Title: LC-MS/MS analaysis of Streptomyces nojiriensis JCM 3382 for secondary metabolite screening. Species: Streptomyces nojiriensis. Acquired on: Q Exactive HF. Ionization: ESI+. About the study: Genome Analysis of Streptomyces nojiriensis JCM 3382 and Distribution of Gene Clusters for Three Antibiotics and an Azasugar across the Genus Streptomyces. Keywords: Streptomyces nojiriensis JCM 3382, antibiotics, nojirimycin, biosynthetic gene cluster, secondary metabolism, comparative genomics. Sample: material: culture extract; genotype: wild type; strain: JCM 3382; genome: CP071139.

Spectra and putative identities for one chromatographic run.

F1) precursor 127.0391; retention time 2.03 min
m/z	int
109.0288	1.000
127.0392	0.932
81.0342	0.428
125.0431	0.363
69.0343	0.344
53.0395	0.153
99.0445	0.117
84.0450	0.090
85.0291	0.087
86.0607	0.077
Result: Ion formula C6H7O3+; adduct and structure open. (p = 1.00).
Assigned peaks: 53.0395 = C4H5+ loss of C2H2O3 | 69.0343 = C4H5O+ loss of C2H2O2 | 81.0342 = C5H5O+ loss of CH2O2 | 85.0291 = C4H5O2+ loss of C2H2O | 99.0445 = C5H7O2+ loss of CO | 109.0288 = C6H5O2+ loss of H2O | 127.0392 = C6H7O3+ (precursor)

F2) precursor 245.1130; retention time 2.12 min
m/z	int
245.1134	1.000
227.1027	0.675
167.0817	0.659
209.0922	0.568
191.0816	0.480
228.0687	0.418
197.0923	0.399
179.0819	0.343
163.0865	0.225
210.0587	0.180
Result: Ion C10H17N2O5+, likely [M+H]+ of C10H16N2O5; structure open. Class: Diazines. (p = 0.98).
Assigned peaks: 163.0865 = C9H11N2O+ loss of CH6O4 | 167.0817 = C8H11N2O2+ loss of C2H6O3 | 179.0819 = C9H11N2O2+ loss of CH6O3 | 191.0816 = C10H11N2O2+ loss of 3 H2O | 197.0923 = C9H13N2O3+ loss of CH4O2 | 209.0922 = C10H13N2O3+ loss of 2 H2O | 227.1027 = C10H15N2O4+ loss of H2O | 245.1134 = C10H17N2O5+ (precursor)

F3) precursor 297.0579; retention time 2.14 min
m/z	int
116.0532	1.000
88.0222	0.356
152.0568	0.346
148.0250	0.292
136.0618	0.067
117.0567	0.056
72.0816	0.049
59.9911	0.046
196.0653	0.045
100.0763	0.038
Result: Not annotated.

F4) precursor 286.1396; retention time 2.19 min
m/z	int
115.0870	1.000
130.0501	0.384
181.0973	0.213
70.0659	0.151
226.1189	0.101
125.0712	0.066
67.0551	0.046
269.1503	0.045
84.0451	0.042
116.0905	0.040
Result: Ion C12H20N3O5+, likely [M+H]+ of C12H19N3O5; structure open. Class: Carboxylic acids and derivatives. (p = 0.96).
Ranked candidates for C12H19N3O5 [M+H]+: 0.16 CC(=O)NC(CCC(=O)NC1CCCNC1=O)C(=O)O (in silico) | 0.84 none of these
Assigned peaks: 67.0551 = C5H7+ | 70.0659 = C4H8N+ | 84.0451 = C4H6NO+ | 115.0870 = C5H11N2O+ | 125.0712 = C6H9N2O+ | 130.0501 = C5H8NO3+ | 181.0973 = C9H13N2O2+ | 226.1189 = C10H16N3O3+ loss of C2H4O2

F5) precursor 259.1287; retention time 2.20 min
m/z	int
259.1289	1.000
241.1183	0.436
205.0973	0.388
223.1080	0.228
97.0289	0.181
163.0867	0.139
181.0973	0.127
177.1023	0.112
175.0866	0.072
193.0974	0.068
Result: Ion C11H19N2O5+, likely [M+H]+ of C11H18N2O5; structure open. (p = 0.97).
Assigned peaks: 97.0289 = C5H5O2+ | 163.0867 = C9H11N2O+ loss of C2H8O4 | 175.0866 = C10H11N2O+ loss of CH8O4 | 177.1023 = C10H13N2O+ loss of CH6O4 | 181.0973 = C9H13N2O2+ loss of C2H6O3 | 193.0974 = C10H13N2O2+ loss of CH6O3 | 205.0973 = C11H13N2O2+ loss of 3 H2O | 223.1080 = C11H15N2O3+ loss of 2 H2O | 241.1183 = C11H17N2O4+ loss of H2O | 259.1289 = C11H19N2O5+ (precursor)

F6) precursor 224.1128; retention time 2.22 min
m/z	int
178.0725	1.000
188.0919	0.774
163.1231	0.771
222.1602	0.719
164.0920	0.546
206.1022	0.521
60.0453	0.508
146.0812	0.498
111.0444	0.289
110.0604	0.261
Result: Ion C8H18NO6+, likely [M+H]+ of C8H17NO6; structure open. Class: Organooxygen compounds. (p = 1.00).
Ranked candidates for C8H17NO6 [M+H]+: 0.44 N-(1,3,4,5,6-pentahydroxyhexan-2-yl)acetamide, CC(=O)NC(CO)C(O)C(O)C(O)CO | 0.15 N-[(2S,3R,4R,5R)-2,3,4,5,6-pentahydroxyhexyl]acetamide, CC(=O)NCC(O)C(O)C(O)C(O)CO | 0.41 none of these
Assigned peaks: 60.0453 = C2H6NO+ | 110.0604 = C6H8NO+ | 111.0444 = C6H7O2+ | 146.0812 = C6H12NO3+ loss of C2H6O3 | 164.0920 = C6H14NO4+ loss of C2H4O2 | 178.0725 = C6H12NO5+ loss of C2H6O | 188.0919 = C8H14NO4+ loss of 2 H2O | 206.1022 = C8H16NO5+ loss of H2O

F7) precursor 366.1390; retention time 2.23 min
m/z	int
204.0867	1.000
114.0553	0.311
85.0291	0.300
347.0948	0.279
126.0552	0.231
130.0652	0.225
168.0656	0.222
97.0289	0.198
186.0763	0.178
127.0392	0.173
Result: Ion formula C14H24NO10+; adduct and structure open. Class: Organooxygen compounds. (p = 1.00).
Assigned peaks: 85.0291 = C4H5O2+ | 97.0289 = C5H5O2+ | 114.0553 = C5H8NO2+ | 126.0552 = C6H8NO2+ | 127.0392 = C6H7O3+ | 130.0652 = C9H8N+ | 168.0656 = C8H10NO3+ | 186.0763 = C8H12NO4+ | 204.0867 = C8H14NO5+

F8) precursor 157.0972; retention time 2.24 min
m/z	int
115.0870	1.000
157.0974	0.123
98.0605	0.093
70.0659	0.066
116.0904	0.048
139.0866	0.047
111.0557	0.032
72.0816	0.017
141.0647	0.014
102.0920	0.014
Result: Ion C7H13N2O2+, likely [M+H]+ of C7H12N2O2; structure open. (p = 0.83).
Ranked candidates for C7H12N2O2 [M+H]+: 0.23 CC(=O)NC1CCCNC1=O | 0.77 none of these
Assigned peaks: 70.0659 = C4H8N+ loss of C3H5NO2 | 98.0605 = C5H8NO+ loss of C2H5NO | 115.0870 = C5H11N2O+ loss of C2H2O | 139.0866 = C7H11N2O+ loss of H2O | 157.0974 = C7H13N2O2+ (precursor)

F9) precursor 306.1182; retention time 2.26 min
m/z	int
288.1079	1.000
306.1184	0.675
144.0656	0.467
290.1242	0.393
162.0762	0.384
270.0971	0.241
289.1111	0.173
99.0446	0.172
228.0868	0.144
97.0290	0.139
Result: Ion formula C12H20NO8+; adduct and structure open. (p = 0.99).
Assigned peaks: 97.0290 = C5H5O2+ | 99.0446 = C5H7O2+ | 144.0656 = C6H10NO3+ | 162.0762 = C6H12NO4+ | 228.0868 = C10H14NO5+ loss of C2H6O3 | 288.1079 = C12H18NO7+ loss of H2O | 306.1184 = C12H20NO8+ (precursor)

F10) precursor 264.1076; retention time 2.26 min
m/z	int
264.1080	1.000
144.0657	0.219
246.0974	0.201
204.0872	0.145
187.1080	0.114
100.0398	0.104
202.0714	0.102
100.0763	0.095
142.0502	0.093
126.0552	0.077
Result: Ion formula C10H18NO7+; adduct and structure open. (p = 0.97).
Assigned peaks: 100.0398 = C4H6NO2+ | 100.0763 = C5H10NO+ | 126.0552 = C6H8NO2+ | 142.0502 = C6H8NO3+ | 144.0657 = C6H10NO3+ | 202.0714 = C8H12NO5+ loss of C2H6O2 | 204.0872 = C8H14NO5+ loss of C2H4O2 | 246.0974 = C10H16NO6+ loss of H2O | 264.1080 = C10H18NO7+ (precursor)

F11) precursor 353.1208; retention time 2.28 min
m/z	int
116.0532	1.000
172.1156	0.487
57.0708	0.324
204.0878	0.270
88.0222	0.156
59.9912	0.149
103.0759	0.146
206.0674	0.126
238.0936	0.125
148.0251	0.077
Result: Unassigned.

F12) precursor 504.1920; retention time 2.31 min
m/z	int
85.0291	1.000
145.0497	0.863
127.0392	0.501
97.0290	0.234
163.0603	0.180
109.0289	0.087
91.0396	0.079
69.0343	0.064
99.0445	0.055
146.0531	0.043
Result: Ion C18H34NO15+, likely [M+NH4]+ of C18H30O15; structure open. Class: Organooxygen compounds. (p = 0.98).
Assigned peaks: 69.0343 = C4H5O+ | 85.0291 = C4H5O2+ | 91.0396 = C3H7O3+ | 97.0290 = C5H5O2+ | 99.0445 = C5H7O2+ | 109.0289 = C6H5O2+ | 127.0392 = C6H7O3+ | 145.0497 = C6H9O4+ | 163.0603 = C6H11O5+

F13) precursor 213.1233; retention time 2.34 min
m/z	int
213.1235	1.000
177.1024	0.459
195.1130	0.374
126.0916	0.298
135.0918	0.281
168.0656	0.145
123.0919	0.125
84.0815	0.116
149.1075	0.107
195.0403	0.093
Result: Ion formula C10H17N2O3+; adduct and structure open. (p = 0.99).
Assigned peaks: 84.0815 = C5H10N+ | 123.0919 = C7H11N2+ loss of C3H6O3 | 126.0916 = C7H12NO+ loss of C3H5NO2 | 135.0918 = C8H11N2+ loss of C2H6O3 | 149.1075 = C9H13N2+ loss of CH2O2 + H2O | 168.0656 = C8H10NO3+ loss of C2H7N | 177.1024 = C10H13N2O+ loss of 2 H2O | 195.1130 = C10H15N2O2+ loss of H2O | 213.1235 = C10H17N2O3+ (precursor)

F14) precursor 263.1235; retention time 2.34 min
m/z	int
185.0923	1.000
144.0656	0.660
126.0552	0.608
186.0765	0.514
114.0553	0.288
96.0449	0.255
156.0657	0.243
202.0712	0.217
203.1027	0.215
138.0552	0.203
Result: Ion C10H19N2O6+, likely [M+H]+ of C10H18N2O6; structure open. (p = 0.96).
Assigned peaks: 96.0449 = C5H6NO+ | 114.0553 = C5H8NO2+ | 126.0552 = C6H8NO2+ | 138.0552 = C7H8NO2+ | 144.0656 = C6H10NO3+ | 156.0657 = C7H10NO3+ | 185.0923 = C8H13N2O3+ loss of C2H6O3 | 186.0765 = C8H12NO4+ loss of C2H7NO2 | 202.0712 = C8H12NO5+ loss of C2H7NO | 203.1027 = C8H15N2O4+ loss of C2H4O2

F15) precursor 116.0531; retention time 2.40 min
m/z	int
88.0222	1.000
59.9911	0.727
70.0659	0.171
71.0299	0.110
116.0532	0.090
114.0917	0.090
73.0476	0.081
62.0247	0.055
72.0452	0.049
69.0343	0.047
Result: Ion formula C5H10NS+; adduct and structure open. May be an in-source fragment. (p = 0.98).
Assigned peaks: 59.9911 = CH2NS+ loss of C4H8 | 70.0659 = C4H8N+ loss of CH2S | 88.0222 = C3H6NS+ loss of C2H4 | 116.0532 = C5H10NS+ (precursor)

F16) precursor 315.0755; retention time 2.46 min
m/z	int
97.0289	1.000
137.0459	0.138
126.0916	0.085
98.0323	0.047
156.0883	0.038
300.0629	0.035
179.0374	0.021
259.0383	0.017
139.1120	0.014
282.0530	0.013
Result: Ion formula C11H15N4O5S+; adduct and structure open. Class: 5'-deoxyribonucleosides. (p = 0.96).
Assigned peaks: 97.0289 = C5H5O2+ | 126.0916 = C7H12NO+

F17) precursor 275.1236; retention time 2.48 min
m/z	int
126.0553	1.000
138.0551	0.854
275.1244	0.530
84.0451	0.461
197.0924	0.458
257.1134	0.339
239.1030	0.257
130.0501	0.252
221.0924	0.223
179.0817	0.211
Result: Ion formula C11H19N2O6+; adduct and structure open. (p = 0.99).
Assigned peaks: 84.0451 = C4H6NO+ | 126.0553 = C6H8NO2+ | 130.0501 = C5H8NO3+ | 138.0551 = C7H8NO2+ | 179.0817 = C9H11N2O2+ loss of C2H8O4 | 197.0924 = C9H13N2O3+ loss of C2H6O3 | 221.0924 = C11H13N2O3+ loss of 3 H2O | 239.1030 = C11H15N2O4+ loss of 2 H2O | 257.1134 = C11H17N2O5+ loss of H2O | 275.1244 = C11H19N2O6+ (precursor)

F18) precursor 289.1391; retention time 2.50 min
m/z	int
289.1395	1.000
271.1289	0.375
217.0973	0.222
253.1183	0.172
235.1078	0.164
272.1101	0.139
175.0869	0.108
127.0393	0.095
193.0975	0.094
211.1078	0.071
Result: Ion C12H21N2O6+, likely [M+H]+ of C12H20N2O6; structure open. Class: Diazines. (p = 0.96).
Ranked candidates for C12H20N2O6 [M+H]+: 0.13 4-[6-(2,3,4-trihydroxybutyl)pyrazin-2-yl]butane-1,2,3-triol, OCC(O)C(O)Cc1cncc(CC(O)C(O)CO)n1 | 0.09 1-[5-(3,4-dihydroxybutyl)pyrazin-2-yl]butane-1,2,3,4-tetrol, OCC(O)CCc1cnc(C(O)C(O)C(O)CO)cn1 | 0.06 4-[5-(2,3,4-trihydroxybutyl)pyrazin-2-yl]butane-1,2,3-triol, OCC(O)C(O)Cc1cnc(CC(O)C(O)CO)cn1 (in silico) | 0.03 1-[5-(4,4-dihydroxybutyl)pyrazin-2-yl]butane-1,2,3,4-tetrol, OCC(O)C(O)C(O)c1cnc(CCCC(O)O)cn1 | 0.69 none of these
Assigned peaks: 127.0393 = C6H7O3+ | 175.0869 = C10H11N2O+ | 193.0975 = C10H13N2O2+ loss of C2H8O4 | 211.1078 = C10H15N2O3+ loss of C2H6O3 | 217.0973 = C12H13N2O2+ loss of H8O4 | 235.1078 = C12H15N2O3+ loss of 3 H2O | 253.1183 = C12H17N2O4+ loss of 2 H2O | 271.1289 = C12H19N2O5+ loss of H2O | 289.1395 = C12H21N2O6+ (precursor)

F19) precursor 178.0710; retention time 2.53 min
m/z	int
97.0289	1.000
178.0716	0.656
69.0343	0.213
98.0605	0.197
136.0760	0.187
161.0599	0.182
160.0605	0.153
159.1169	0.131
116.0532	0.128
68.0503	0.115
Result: Ion formula C6H12NO5+; adduct and structure open. (p = 0.98).
Assigned peaks: 68.0503 = C4H6N+ | 69.0343 = C4H5O+ | 97.0289 = C5H5O2+ loss of CH7NO3 | 98.0605 = C5H8NO+ loss of CH4O4 | 160.0605 = C6H10NO4+ loss of H2O | 178.0716 = C6H12NO5+ (precursor)

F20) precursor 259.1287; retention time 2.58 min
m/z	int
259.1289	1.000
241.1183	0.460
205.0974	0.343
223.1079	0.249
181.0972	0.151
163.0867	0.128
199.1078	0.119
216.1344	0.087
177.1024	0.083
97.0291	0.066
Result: Ion C11H19N2O5+, likely [M+H]+ of C11H18N2O5; structure open. (p = 0.98).
Assigned peaks: 97.0291 = C5H5O2+ | 163.0867 = C9H11N2O+ loss of C2H8O4 | 177.1024 = C10H13N2O+ loss of CH6O4 | 181.0972 = C9H13N2O2+ loss of C2H6O3 | 199.1078 = C9H15N2O3+ loss of C2H4O2 | 205.0974 = C11H13N2O2+ loss of 3 H2O | 223.1079 = C11H15N2O3+ loss of 2 H2O | 241.1183 = C11H17N2O4+ loss of H2O | 259.1289 = C11H19N2O5+ (precursor)

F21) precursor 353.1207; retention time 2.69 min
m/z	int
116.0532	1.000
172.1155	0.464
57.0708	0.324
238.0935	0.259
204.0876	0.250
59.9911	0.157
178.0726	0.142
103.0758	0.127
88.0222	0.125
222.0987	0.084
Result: Unassigned.

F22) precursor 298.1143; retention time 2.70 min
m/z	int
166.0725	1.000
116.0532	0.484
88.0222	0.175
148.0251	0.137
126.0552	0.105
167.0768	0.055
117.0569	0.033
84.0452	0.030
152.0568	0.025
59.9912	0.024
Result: Ion formula C11H16N5O5+; adduct and structure open. Class: Purine nucleosides. (p = 0.94).
Assigned peaks: 126.0552 = C6H8NO2+ | 166.0725 = C6H8N5O+

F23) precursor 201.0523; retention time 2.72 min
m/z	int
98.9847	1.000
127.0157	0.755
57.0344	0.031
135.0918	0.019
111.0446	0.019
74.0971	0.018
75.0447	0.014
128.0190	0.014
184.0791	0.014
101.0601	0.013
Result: Ion C5H14O6P+, likely [M+H]+ of C5H13O6P; structure open. (p = 0.99).
Ranked candidates for C5H13O6P [M+H]+: 0.22 2,3-dihydroxypropyl ethyl hydrogen phosphate, CCOP(=O)(O)OCC(O)CO | 0.19 1,3-dihydroxypropan-2-yl ethyl hydrogen phosphate, CCOP(=O)(O)OC(CO)CO | 0.59 none of these
Assigned peaks: 98.9847 = H4O4P+ | 127.0157 = C2H8O4P+ loss of C3H6O2

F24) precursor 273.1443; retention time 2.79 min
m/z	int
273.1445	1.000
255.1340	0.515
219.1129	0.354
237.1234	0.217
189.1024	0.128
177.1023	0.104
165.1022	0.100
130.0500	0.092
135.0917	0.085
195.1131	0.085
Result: Ion C12H21N2O5+, likely [M+H]+ of C12H20N2O5; structure open. (p = 0.98).
Assigned peaks: 130.0500 = C5H8NO3+ | 135.0917 = C8H11N2+ | 165.1022 = C9H13N2O+ | 177.1023 = C10H13N2O+ loss of C2H8O4 | 189.1024 = C11H13N2O+ loss of CH8O4 | 195.1131 = C10H15N2O2+ loss of C2H6O3 | 219.1129 = C12H15N2O2+ loss of 3 H2O | 237.1234 = C12H17N2O3+ loss of 2 H2O | 255.1340 = C12H19N2O4+ loss of H2O | 273.1445 = C12H21N2O5+ (precursor)

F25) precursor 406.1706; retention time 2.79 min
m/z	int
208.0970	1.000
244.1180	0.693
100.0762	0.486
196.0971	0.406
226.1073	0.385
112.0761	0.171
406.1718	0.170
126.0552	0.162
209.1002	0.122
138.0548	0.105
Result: Ion formula C17H28NO10+; adduct and structure open. (p = 0.99).
Assigned peaks: 100.0762 = C5H10NO+ | 112.0761 = C6H10NO+ | 126.0552 = C6H8NO2+ | 138.0548 = C7H8NO2+ | 196.0971 = C10H14NO3+ | 208.0970 = C11H14NO3+ | 226.1073 = C11H16NO4+ | 244.1180 = C11H18NO5+ | 406.1718 = C17H28NO10+ (precursor)

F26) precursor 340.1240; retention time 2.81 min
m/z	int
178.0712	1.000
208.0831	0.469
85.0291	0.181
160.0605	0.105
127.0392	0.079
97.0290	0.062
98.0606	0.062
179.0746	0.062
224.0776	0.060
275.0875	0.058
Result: Ion C12H22NO10+, likely [M+H]+ of C12H21NO10; structure open. (p = 0.93).
Assigned peaks: 85.0291 = C4H5O2+ | 97.0290 = C5H5O2+ | 98.0606 = C5H8NO+ | 127.0392 = C6H7O3+ | 160.0605 = C6H10NO4+ | 178.0712 = C6H12NO5+ | 208.0831 = C7H14NO6+ | 224.0776 = C7H14NO7+

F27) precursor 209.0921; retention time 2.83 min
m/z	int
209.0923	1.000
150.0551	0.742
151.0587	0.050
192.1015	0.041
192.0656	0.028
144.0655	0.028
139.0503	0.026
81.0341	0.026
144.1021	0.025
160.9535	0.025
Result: Ion formula C10H13N2O3+; adduct and structure open. (p = 0.99).
Assigned peaks: 150.0551 = C8H8NO2+ loss of C2H5NO | 209.0923 = C10H13N2O3+ (precursor)

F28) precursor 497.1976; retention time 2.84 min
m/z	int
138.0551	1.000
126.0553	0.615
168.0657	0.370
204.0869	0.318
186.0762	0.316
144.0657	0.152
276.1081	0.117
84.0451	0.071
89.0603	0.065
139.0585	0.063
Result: [M+H]+, C19H32N2O13, CC(=O)NC1C(OC2C(CO)OC(O)C(NC(C)=O)C2OC(C)C(=O)O)OC(CO)C(O)C1O, (NAG)(NAM)-None [level 2]. Belongs to Organooxygen compounds.
Assigned peaks: 84.0451 = C4H6NO+ | 126.0553 = C6H8NO2+ | 138.0551 = C7H8NO2+ | 144.0657 = C6H10NO3+ | 168.0657 = C8H10NO3+ | 186.0762 = C8H12NO4+ | 204.0869 = C8H14NO5+ HexNAc oxonium | 276.1081 = C11H18NO7+

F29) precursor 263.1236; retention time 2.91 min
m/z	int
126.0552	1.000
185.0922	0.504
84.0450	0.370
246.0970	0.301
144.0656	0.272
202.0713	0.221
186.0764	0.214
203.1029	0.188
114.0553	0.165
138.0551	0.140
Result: Ion C10H19N2O6+, likely [M+H]+ of C10H18N2O6; structure open. (p = 0.97).
Assigned peaks: 84.0450 = C4H6NO+ | 114.0553 = C5H8NO2+ | 126.0552 = C6H8NO2+ | 138.0551 = C7H8NO2+ | 144.0656 = C6H10NO3+ | 185.0922 = C8H13N2O3+ loss of C2H6O3 | 186.0764 = C8H12NO4+ loss of C2H7NO2 | 202.0713 = C8H12NO5+ loss of C2H7NO | 203.1029 = C8H15N2O4+ loss of C2H4O2

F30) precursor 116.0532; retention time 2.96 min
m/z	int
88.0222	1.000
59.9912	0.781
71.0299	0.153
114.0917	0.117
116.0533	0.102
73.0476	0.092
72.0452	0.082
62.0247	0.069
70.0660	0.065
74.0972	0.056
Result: Ion formula C5H10NS+; adduct and structure open. May be an in-source fragment. (p = 0.98).
Assigned peaks: 59.9912 = CH2NS+ loss of C4H8 | 70.0660 = C4H8N+ loss of CH2S | 88.0222 = C3H6NS+ loss of C2H4 | 116.0533 = C5H10NS+ (precursor)

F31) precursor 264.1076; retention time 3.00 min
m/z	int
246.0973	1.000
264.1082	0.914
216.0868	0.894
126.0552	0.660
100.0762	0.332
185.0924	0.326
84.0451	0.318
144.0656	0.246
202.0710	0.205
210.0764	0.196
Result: Ion formula C10H18NO7+; adduct and structure open. (p = 1.00).
Assigned peaks: 84.0451 = C4H6NO+ | 100.0762 = C5H10NO+ | 126.0552 = C6H8NO2+ | 144.0656 = C6H10NO3+ | 202.0710 = C8H12NO5+ loss of C2H6O2 | 210.0764 = C10H12NO4+ loss of 3 H2O | 216.0868 = C9H14NO5+ loss of CH4O2 | 246.0973 = C10H16NO6+ loss of H2O | 264.1082 = C10H18NO7+ (precursor)

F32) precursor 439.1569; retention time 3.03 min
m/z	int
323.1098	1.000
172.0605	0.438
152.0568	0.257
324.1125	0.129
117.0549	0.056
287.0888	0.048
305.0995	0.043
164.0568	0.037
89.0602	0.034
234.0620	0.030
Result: Unknown.

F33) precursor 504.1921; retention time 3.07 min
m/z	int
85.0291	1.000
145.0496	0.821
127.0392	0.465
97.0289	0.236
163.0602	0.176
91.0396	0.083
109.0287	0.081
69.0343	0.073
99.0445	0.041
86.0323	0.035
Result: Ion C18H34NO15+, likely [M+NH4]+ of C18H30O15; structure open. Class: Organooxygen compounds. (p = 0.98).
Assigned peaks: 69.0343 = C4H5O+ | 85.0291 = C4H5O2+ | 91.0396 = C3H7O3+ | 97.0289 = C5H5O2+ | 99.0445 = C5H7O2+ | 109.0287 = C6H5O2+ | 127.0392 = C6H7O3+ | 145.0496 = C6H9O4+ | 163.0602 = C6H11O5+

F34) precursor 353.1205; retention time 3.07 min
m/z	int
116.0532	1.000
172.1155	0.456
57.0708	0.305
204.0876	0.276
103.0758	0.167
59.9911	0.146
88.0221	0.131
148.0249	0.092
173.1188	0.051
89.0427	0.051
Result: No annotation.

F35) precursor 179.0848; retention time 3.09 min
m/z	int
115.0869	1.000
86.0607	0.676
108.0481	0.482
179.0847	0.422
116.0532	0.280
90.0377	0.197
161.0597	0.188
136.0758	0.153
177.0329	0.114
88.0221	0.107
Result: Ion C6H15N2O2S+, likely [M+H]+ of C6H14N2O2S; structure open. (p = 0.94).
Ranked candidates for C6H14N2O2S [M+H]+: 0.19 3-amino-N-(2-methylsulfinylethyl)propanamide, C[S+]([O-])CCNC(=O)CCN (in silico) | 0.81 none of these
Assigned peaks: 86.0607 = C4H8NO+ loss of C2H7NOS | 88.0221 = C3H6NS+ loss of C3H9NO2 | 90.0377 = C3H8NS+ loss of C3H7NO2 | 108.0481 = C3H10NOS+ loss of C3H5NO | 115.0869 = C5H11N2O+ loss of CH4OS | 116.0532 = C5H10NS+ loss of CH5NO2 | 179.0847 = C6H15N2O2S+ (precursor)

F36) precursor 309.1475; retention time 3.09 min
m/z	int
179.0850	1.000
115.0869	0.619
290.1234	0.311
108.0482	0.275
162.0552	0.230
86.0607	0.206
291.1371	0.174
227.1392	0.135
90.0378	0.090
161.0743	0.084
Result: Ion C12H25N2O5S+, likely [M+H]+ of C12H24N2O5S; structure open. Class: Carboxylic acids and derivatives. (p = 0.97).
Assigned peaks: 86.0607 = C4H8NO+ | 90.0378 = C3H8NS+ | 108.0482 = C3H10NOS+ | 115.0869 = C5H11N2O+ | 161.0743 = C6H13N2OS+ | 162.0552 = C9H8NO2+ | 179.0850 = C6H15N2O2S+ | 227.1392 = C11H19N2O3+ loss of CH6O2S

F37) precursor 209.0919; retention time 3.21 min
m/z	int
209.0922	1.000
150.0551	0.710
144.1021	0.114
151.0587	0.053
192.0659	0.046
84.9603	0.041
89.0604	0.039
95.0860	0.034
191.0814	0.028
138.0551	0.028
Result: Ion formula C10H13N2O3+; adduct and structure open. (p = 0.99).
Assigned peaks: 89.0604 = C4H9O2+ | 95.0860 = C7H11+ | 150.0551 = C8H8NO2+ loss of C2H5NO | 192.0659 = C10H10NO3+ loss of NH3 | 209.0922 = C10H13N2O3+ (precursor)

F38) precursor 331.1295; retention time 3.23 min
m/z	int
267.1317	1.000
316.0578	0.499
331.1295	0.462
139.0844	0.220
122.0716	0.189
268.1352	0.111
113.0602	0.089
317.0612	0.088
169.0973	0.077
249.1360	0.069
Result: Ion C12H24N2NaO5S+, likely [M+Na]+ of C12H24N2O5S; structure open. Class: Carboxylic acids and derivatives. Another ion of the same compound would help confirm this. (p = 0.92).
Assigned peaks: 113.0602 = C6H9O2+ | 139.0844 = C5H12N2NaO+ | 169.0973 = C8H13N2O2+ | 267.1317 = C11H20N2NaO4+ loss of CH4OS | 331.1295 = C12H24N2NaO5S+ (precursor)
